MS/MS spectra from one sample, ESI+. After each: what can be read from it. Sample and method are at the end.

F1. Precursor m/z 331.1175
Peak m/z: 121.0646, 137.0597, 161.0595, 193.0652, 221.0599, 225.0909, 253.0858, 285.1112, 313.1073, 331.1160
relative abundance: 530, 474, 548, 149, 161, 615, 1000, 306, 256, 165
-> Ion C18H19O6+, likely [M+H]+ of C18H18O6; structure open. Estimated probability 0.96. Retention time: 223 s.
Possible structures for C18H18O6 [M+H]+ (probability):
- Ficusal, COc1cc(C2Oc3c(OC)cc(C=O)cc3C2CO)ccc1O (29%)
- COc1cc(O)cc(C2Oc3c(OC)cc(C=O)cc3C2CO)c1 (5%)
- 3,4-bis(4-hydroxy-3-methoxyphenyl)oxolan-2-one, COc1cc(C2COC(=O)C2c2ccc(O)c(OC)c2)ccc1O (5%)
- other (61%)
Peaks:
- 121.0646 = C8H9O+
- 137.0597 = C8H9O2+
- 161.0595 = C10H9O2+
- 193.0652 = C14H9O+
- 221.0599 = C15H9O2+
- 225.0909 = C15H13O2+
- 253.0858 = C16H13O3+
- 285.1112 = C17H17O4+
- 313.1073 = C18H17O5+
- 331.1160 = precursor

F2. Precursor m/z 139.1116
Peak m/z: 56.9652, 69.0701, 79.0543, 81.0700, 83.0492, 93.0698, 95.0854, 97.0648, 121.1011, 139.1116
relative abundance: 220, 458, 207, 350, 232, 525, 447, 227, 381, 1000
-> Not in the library, but it fragments like Perillaldehyde (C=C(C)C1CC=C(C=O)CC1) offset by -12.0000 = -C. Formula C9H14O, [M+H]+. The scaffold is a hypothesis. Retention time: 225 s.
Peaks:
- 69.0701 = C5H9+
- 79.0543 = C6H7+
- 81.0700 = C6H9+
- 83.0492 = C5H7O+
- 93.0698 = C7H9+
- 95.0854 = C7H11+
- 97.0648 = C6H9O+
- 121.1011 = C9H13+
- 139.1116 = precursor

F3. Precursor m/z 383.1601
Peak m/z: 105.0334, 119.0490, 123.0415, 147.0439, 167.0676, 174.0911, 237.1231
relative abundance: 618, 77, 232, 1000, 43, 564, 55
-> Ion C21H23N2O5+, likely [M+H]+ of C21H22N2O5; structure open. Estimated probability 0.98. Retention time: 226 s.
Possible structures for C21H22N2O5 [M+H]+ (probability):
- O=C(C=Cc1ccc(O)cc1)NC(CCCNC(=O)c1ccccc1)C(=O)O (in silico) (8%)
- O=C(C=Cc1ccc(O)cc1)NCCCC(NC(=O)c1ccccc1)C(=O)O (in silico) (7%)
- other (85%)
Peaks:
- 105.0334 = C7H5O+
- 119.0490 = C8H7O+
- 147.0439 = C9H7O2+
- 174.0911 = C11H12NO+
- 237.1231 = C12H17N2O3+

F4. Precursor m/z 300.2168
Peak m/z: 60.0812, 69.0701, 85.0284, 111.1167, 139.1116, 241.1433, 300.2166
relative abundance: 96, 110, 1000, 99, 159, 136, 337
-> [M+H]+ of CAR 9:1, C16H29NO4 (rule-based lipid annotation). Retention time: 226 s.
Peaks:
- 60.0812 = C3H10N+
- 69.0701 = C5H9+
- 85.0284 = C4H5O2+
- 111.1167 = C8H15+
- 139.1116 = C9H15O+
- 241.1433 = C13H21O4+
- 300.2166 = precursor

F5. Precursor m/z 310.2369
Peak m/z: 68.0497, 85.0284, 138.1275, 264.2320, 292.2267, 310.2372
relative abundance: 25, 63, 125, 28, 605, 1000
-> The ion is C18H32NO3+. Estimated probability 0.99. Retention time: 228 s.
Peaks:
- 68.0497 = C4H6N+
- 85.0284 = C4H5O2+
- 138.1275 = C9H16N+
- 264.2320 = C17H30NO+
- 292.2267 = C18H30NO2+
- 310.2372 = precursor

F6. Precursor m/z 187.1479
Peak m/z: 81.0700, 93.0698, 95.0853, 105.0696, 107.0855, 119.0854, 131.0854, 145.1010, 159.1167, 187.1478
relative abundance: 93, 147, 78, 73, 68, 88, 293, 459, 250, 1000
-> The ion is C14H19+. Estimated probability 0.99. Retention time: 228 s.
Peaks:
- 81.0700 = C6H9+
- 93.0698 = C7H9+
- 95.0853 = C7H11+
- 105.0696 = C8H9+
- 107.0855 = C8H11+
- 119.0854 = C9H11+
- 131.0854 = C10H11+
- 145.1010 = C11H13+
- 159.1167 = C12H15+
- 187.1478 = precursor

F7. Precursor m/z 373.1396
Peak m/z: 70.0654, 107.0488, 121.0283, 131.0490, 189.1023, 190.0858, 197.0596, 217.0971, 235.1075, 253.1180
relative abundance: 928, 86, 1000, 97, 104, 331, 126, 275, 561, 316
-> Ion C19H21N2O6+, likely [M+H]+ of C19H20N2O6; structure open. Class: Benzene and substituted derivatives. Estimated probability 0.96. Retention time: 229 s.
Possible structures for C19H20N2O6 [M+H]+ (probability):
- 2,5-bis[(2-hydroxybenzoyl)amino]pentanoic acid, O=C(NCCCC(NC(=O)c1ccccc1O)C(=O)O)c1ccccc1O (14%)
- 2,5-bis[(4-hydroxybenzoyl)amino]pentanoic acid, O=C(NCCCC(NC(=O)c1ccc(O)cc1)C(=O)O)c1ccc(O)cc1 (4%)
- other (82%)
Peaks:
- 70.0654 = C4H8N+
- 107.0488 = C7H7O+
- 121.0283 = C7H5O2+
- 131.0490 = C9H7O+
- 189.1023 = C11H13N2O+
- 190.0858 = C11H12NO2+
- 197.0596 = C13H9O2+
- 217.0971 = C12H13N2O2+
- 235.1075 = C12H15N2O3+
- 253.1180 = C12H17N2O4+

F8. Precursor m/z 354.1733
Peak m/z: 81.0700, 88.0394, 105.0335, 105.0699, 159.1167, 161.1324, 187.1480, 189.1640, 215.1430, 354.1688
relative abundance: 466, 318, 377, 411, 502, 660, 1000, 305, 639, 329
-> Ion C18H28NO4S+, likely [M+H]+ of C18H27NO4S; structure open. Class: Prenol lipids. Estimated probability 0.94. Retention time: 236 s.
Possible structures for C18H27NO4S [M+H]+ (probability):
- C=C1CCCC2(C)CC3OC(=O)C(CSCC(N)C(=O)O)C3CC12 (30%)
- CC1=CC2OC(=O)C(CSCC(N)C(=O)O)C2CCC(C)=CCC1 (28%)
- other (42%)
Peaks:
- 81.0700 = C6H9+
- 88.0394 = C3H6NO2+
- 105.0335 = C7H5O+
- 105.0699 = C8H9+
- 159.1167 = C12H15+
- 161.1324 = C12H17+
- 187.1480 = C14H19+
- 189.1640 = C14H21+
- 215.1430 = C15H19O+

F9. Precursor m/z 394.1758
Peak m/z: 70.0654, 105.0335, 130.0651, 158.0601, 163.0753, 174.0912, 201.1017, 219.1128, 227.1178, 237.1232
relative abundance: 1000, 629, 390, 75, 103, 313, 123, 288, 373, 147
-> Ion C22H24N3O4+, likely [M+H]+ of C22H23N3O4; structure open. Estimated probability 0.97. Retention time: 236 s.
Possible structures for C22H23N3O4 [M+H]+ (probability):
- O=C(Cc1c[nH]c2ccccc12)NC(CCCNC(=O)c1ccccc1)C(=O)O (in silico) (12%)
- O=C(Cc1c[nH]c2ccccc12)NCCCC(NC(=O)c1ccccc1)C(=O)O (in silico) (7%)
- other (81%)
Peaks:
- 70.0654 = C4H8N+
- 105.0335 = C7H5O+
- 130.0651 = C9H8N+
- 158.0601 = C10H8NO+
- 163.0753 = C10H11O2+
- 174.0912 = C11H12NO+
- 201.1017 = C12H13N2O+
- 219.1128 = C12H15N2O2+
- 227.1178 = C14H15N2O+
- 237.1232 = C12H17N2O3+

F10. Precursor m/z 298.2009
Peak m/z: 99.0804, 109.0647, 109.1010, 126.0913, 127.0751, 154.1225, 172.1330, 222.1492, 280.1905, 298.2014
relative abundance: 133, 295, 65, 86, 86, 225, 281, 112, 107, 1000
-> The ion is C16H28NO4+. Estimated probability 1.00. Retention time: 240 s.
Peaks:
- 99.0804 = C6H11O+
- 109.0647 = C7H9O+
- 109.1010 = C8H13+
- 126.0913 = C7H12NO+
- 127.0751 = C7H11O2+
- 154.1225 = C9H16NO+
- 172.1330 = C9H18NO2+
- 222.1492 = C13H20NO2+
- 280.1905 = C16H26NO3+
- 298.2014 = precursor

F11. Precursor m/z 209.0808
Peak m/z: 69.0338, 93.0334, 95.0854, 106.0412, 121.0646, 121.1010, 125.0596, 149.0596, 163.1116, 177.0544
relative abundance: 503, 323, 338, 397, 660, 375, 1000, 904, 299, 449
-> The ion is C11H13O4+. Estimated probability 1.00. Retention time: 241 s.
Peaks:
- 69.0338 = C4H5O+
- 93.0334 = C6H5O+
- 95.0854 = C7H11+
- 106.0412 = C7H6O+•
- 121.0646 = C8H9O+
- 121.1010 = C9H13+
- 125.0596 = C7H9O2+
- 149.0596 = C9H9O2+
- 177.0544 = C10H9O3+

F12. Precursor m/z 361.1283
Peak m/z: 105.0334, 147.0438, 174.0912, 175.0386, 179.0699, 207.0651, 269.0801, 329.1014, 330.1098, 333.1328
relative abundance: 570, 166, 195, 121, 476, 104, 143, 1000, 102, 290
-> Ion C19H21O7+, likely [M+H]+ of C19H20O7; structure open. Estimated probability 0.73. Retention time: 242 s.
Peaks:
- 105.0334 = C7H5O+
- 147.0438 = C9H7O2+
- 175.0386 = C10H7O3+
- 179.0699 = C10H11O3+
- 207.0651 = C11H11O4+
- 269.0801 = C16H13O4+
- 329.1014 = C18H17O6+
- 330.1098 = C18H18O6+•
- 333.1328 = C18H21O6+

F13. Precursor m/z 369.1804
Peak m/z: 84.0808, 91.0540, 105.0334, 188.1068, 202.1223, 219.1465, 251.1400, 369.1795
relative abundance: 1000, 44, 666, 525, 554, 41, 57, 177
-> Ion C21H25N2O4+, likely [M+H]+ of C21H24N2O4; structure open. Estimated probability 0.99. Retention time: 243 s.
Possible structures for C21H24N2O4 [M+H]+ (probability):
- O=C(Cc1ccccc1)NCCCCC(NC(=O)c1ccccc1)C(=O)O (in silico) (13%)
- phenacyl 2-amino-6-benzamidohexanoate, NC(CCCCNC(=O)c1ccccc1)C(=O)OCC(=O)c1ccccc1 (6%)
- other (81%)
Peaks:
- 84.0808 = C5H10N+
- 91.0540 = C7H7+
- 105.0334 = C7H5O+
- 188.1068 = C12H14NO+
- 202.1223 = C13H16NO+
- 369.1795 = precursor

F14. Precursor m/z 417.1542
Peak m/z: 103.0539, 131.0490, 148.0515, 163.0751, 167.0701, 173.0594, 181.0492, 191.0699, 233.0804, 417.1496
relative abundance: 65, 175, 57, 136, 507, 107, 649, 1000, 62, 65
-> The ion is C22H25O8+. Class: Furanoid lignans. Estimated probability 0.97. Retention time: 243 s.
Peaks:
- 103.0539 = C8H7+
- 131.0490 = C9H7O+
- 163.0751 = C10H11O2+
- 167.0701 = C9H11O3+
- 173.0594 = C11H9O2+
- 181.0492 = C9H9O4+
- 191.0699 = C11H11O3+
- 233.0804 = C13H13O4+
- 417.1496 = precursor

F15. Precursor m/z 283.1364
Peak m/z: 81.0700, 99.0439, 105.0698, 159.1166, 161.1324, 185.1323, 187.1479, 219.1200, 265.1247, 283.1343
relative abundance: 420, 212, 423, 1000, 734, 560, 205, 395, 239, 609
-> No annotation. Retention time: 244 s.

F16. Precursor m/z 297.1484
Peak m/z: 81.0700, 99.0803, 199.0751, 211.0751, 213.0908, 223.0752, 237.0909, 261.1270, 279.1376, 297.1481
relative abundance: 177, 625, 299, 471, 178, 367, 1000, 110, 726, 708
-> The ion is C19H21O3+. Estimated probability 1.00. Retention time: 245 s.
Peaks:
- 81.0700 = C6H9+
- 99.0803 = C6H11O+
- 199.0751 = C13H11O2+
- 211.0751 = C14H11O2+
- 213.0908 = C14H13O2+
- 223.0752 = C15H11O2+
- 237.0909 = C16H13O2+
- 261.1270 = C19H17O+
- 279.1376 = C19H19O2+
- 297.1481 = precursor

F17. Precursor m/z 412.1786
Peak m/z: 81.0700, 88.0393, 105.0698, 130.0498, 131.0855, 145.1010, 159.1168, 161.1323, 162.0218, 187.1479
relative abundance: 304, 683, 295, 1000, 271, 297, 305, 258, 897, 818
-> The ion is C20H30NO6S+. Estimated probability 0.99. Retention time: 246 s.
Peaks:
- 81.0700 = C6H9+
- 88.0393 = C3H6NO2+
- 105.0698 = C8H9+
- 130.0498 = C5H8NO3+
- 131.0855 = C10H11+
- 145.1010 = C11H13+
- 159.1168 = C12H15+
- 161.1323 = C12H17+
- 162.0218 = C5H8NO3S+
- 187.1479 = C14H19+

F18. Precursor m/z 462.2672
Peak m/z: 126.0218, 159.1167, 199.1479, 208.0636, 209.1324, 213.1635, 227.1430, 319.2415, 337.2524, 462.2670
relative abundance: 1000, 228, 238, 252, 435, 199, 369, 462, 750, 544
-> Tentative composition C26H40NO4S+. Estimated probability 0.64. Retention time: 247 s.
Peaks:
- 126.0218 = C2H8NO3S+
- 159.1167 = C12H15+
- 199.1479 = C15H19+
- 208.0636 = C7H14NO4S+
- 209.1324 = C16H17+
- 213.1635 = C16H21+
- 227.1430 = C16H19O+
- 319.2415 = C24H31+
- 337.2524 = C24H33O+
- 462.2670 = precursor

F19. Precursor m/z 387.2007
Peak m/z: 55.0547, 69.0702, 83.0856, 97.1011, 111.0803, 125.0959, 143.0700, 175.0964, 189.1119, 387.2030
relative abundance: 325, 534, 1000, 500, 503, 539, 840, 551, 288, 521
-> The ion is C19H31O8+. Estimated probability 0.96. Retention time: 248 s.
Peaks:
- 55.0547 = C4H7+
- 69.0702 = C5H9+
- 83.0856 = C6H11+
- 97.1011 = C7H13+
- 111.0803 = C7H11O+
- 125.0959 = C8H13O+
- 143.0700 = C7H11O3+
- 175.0964 = C8H15O4+
- 189.1119 = C9H17O4+
- 387.2030 = precursor

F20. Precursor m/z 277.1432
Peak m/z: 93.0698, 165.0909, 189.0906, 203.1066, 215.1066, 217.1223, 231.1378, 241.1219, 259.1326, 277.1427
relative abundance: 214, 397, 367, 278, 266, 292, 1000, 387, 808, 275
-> The ion is C16H21O4+. Estimated probability 1.00. Retention time: 250 s.
Peaks:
- 93.0698 = C7H9+
- 165.0909 = C10H13O2+
- 189.0906 = C12H13O2+
- 203.1066 = C13H15O2+
- 215.1066 = C14H15O2+
- 217.1223 = C14H17O2+
- 231.1378 = C15H19O2+
- 241.1219 = C16H17O2+
- 259.1326 = C16H19O3+
- 277.1427 = precursor

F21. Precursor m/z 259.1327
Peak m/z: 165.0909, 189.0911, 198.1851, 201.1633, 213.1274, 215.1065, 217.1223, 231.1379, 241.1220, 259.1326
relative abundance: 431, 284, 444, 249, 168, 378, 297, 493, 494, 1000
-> The ion is C16H19O3+. Estimated probability 1.00. Retention time: 251 s.
Possible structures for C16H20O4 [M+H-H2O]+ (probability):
- CC(=CCC1=C(C)C(=O)C(C)=C(C)C1=O)CCC(=O)O (11%)
- Cc1c(C)c(O)c(C=CC2(C)CCC(=O)O2)c(C)c1O (11%)
- other (78%)
Peaks:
- 165.0909 = C10H13O2+
- 189.0911 = C12H13O2+
- 213.1274 = C15H17O+
- 215.1065 = C14H15O2+
- 217.1223 = C14H17O2+
- 231.1379 = C15H19O2+
- 241.1220 = C16H17O2+
- 259.1326 = precursor

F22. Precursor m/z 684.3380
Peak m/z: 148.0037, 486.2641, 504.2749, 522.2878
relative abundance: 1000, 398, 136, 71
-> Ion C32H55NNaO11S+, likely [M+Na]+ of C32H55NO11S; structure open. Class: Steroids and steroid derivatives. Estimated probability 0.95. Retention time: 251 s.
Possible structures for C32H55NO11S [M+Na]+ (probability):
- CC(CCC(=O)NCCS(=O)(=O)O)C1CCC2C3CCC4CC(OC5OC(CO)C(O)C(O)C5O)CCC4(C)C3CC(O)C12C (in silico) (13%)
- CC(CCC(=O)NCCS(=O)(=O)O)C1CCC2C3C(O)CC4CC(OC5OC(CO)C(O)C(O)C5O)CCC4(C)C3CCC12C (in silico) (4%)
- other (83%)
Peaks:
- 486.2641 = C26H41NNaO4S+
- 504.2749 = C26H43NNaO5S+

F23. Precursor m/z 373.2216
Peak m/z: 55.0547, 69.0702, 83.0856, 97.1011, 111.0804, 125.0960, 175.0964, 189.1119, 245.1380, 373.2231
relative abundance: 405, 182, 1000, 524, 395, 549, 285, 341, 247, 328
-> Tentative composition C19H33O7+. Estimated probability 0.88. Retention time: 252 s.
Peaks:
- 55.0547 = C4H7+
- 69.0702 = C5H9+
- 83.0856 = C6H11+
- 97.1011 = C7H13+
- 111.0804 = C7H11O+
- 125.0960 = C8H13O+
- 175.0964 = C8H15O4+
- 189.1119 = C9H17O4+
- 245.1380 = C12H21O5+
- 373.2231 = precursor

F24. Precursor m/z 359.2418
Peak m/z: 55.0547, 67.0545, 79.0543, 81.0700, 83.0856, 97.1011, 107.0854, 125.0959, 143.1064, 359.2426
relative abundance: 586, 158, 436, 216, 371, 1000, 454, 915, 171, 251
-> The ion is C19H35O6+. This ion alone may not settle the call. Estimated probability 0.92. Retention time: 254 s.
Peaks:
- 55.0547 = C4H7+
- 67.0545 = C5H7+
- 79.0543 = C6H7+
- 81.0700 = C6H9+
- 83.0856 = C6H11+
- 97.1011 = C7H13+
- 107.0854 = C8H11+
- 125.0959 = C8H13O+
- 143.1064 = C8H15O2+
- 359.2426 = precursor

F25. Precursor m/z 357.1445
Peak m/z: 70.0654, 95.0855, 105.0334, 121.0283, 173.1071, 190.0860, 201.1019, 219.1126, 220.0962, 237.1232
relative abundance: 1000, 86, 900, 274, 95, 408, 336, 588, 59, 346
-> Best formula C19H20N2O5 as [M+H]+; not identified further. Retention time: 255 s.
Peaks:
- 70.0654 = C4H8N+
- 95.0855 = C7H11+
- 105.0334 = C7H5O+
- 121.0283 = C7H5O2+
- 173.1071 = C11H13N2+
- 190.0860 = C11H12NO2+
- 201.1019 = C12H13N2O+
- 219.1126 = C12H15N2O2+
- 220.0962 = C12H14NO3+
- 237.1232 = C12H17N2O3+

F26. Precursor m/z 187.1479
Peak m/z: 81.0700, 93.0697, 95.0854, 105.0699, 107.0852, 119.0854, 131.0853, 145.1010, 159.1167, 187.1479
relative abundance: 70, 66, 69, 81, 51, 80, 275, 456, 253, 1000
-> The ion is C14H19+. Estimated probability 1.00. Retention time: 255 s.
Peaks:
- 81.0700 = C6H9+
- 93.0697 = C7H9+
- 95.0854 = C7H11+
- 105.0699 = C8H9+
- 107.0852 = C8H11+
- 119.0854 = C9H11+
- 131.0853 = C10H11+
- 145.1010 = C11H13+
- 159.1167 = C12H15+
- 187.1479 = precursor

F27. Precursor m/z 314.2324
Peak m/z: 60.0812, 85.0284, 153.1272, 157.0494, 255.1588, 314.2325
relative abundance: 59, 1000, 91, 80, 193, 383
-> CAR 10:1, C17H32NO4, [M]+ (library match). Class: acylcarnitine. Retention time: 257 s.
Peaks:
- 60.0812 = C3H10N+
- 85.0284 = C4H5O2+
- 153.1272 = C10H17O+
- 255.1588 = C14H23O4+
- 314.2325 = precursor

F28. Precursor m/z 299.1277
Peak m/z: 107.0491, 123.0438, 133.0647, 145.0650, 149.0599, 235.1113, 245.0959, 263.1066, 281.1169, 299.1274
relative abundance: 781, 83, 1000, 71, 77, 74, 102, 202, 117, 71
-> C18H18O4, seen as [M+H]+. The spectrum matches Enterolactone, O=C1OCC(Cc2cccc(O)c2)C1Cc1cccc(O)c1 (MSI level 2). Belongs to Lignans, neolignans and related compounds / Furanoid lignans. Retention time: 257 s.
Peaks:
- 107.0491 = C7H7O+ (*Cc1cccc(O)c1)
- 133.0647 = C9H9O+
- 145.0650 = C10H9O+
- 149.0599 = C9H9O2+
- 235.1113 = C17H15O+
- 245.0959 = C18H13O+
- 263.1066 = C18H15O2+
- 281.1169 = C18H17O3+
- 299.1274 = precursor

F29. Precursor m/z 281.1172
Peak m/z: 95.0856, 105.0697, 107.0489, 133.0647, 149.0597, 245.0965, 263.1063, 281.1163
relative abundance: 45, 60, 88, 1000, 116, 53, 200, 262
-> The ion is C18H17O3+. Estimated probability 1.00. Retention time: 258 s.
Peaks:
- 95.0856 = C7H11+
- 105.0697 = C8H9+
- 107.0489 = C7H7O+
- 133.0647 = C9H9O+
- 149.0597 = C9H9O2+
- 245.0965 = C18H13O+
- 263.1063 = C18H15O2+
- 281.1163 = precursor

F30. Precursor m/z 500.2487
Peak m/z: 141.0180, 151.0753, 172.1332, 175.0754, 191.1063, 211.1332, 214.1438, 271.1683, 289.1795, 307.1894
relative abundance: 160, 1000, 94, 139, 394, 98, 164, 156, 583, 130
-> Ion C24H38NO10+, likely [M+NH4]+ of C24H34O10; structure open. Estimated probability 0.95. Retention time: 258 s.
Peaks:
- 141.0180 = C6H5O4+
- 151.0753 = C9H11O2+
- 172.1332 = C9H18NO2+
- 175.0754 = C11H11O2+
- 191.1063 = C12H15O2+
- 211.1332 = C12H19O3+
- 214.1438 = C11H20NO3+
- 271.1683 = C18H23O2+
- 289.1795 = C18H25O3+
- 307.1894 = C18H27O4+

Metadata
Source given for the study: environmental samples
Instrument: Q Exactive
This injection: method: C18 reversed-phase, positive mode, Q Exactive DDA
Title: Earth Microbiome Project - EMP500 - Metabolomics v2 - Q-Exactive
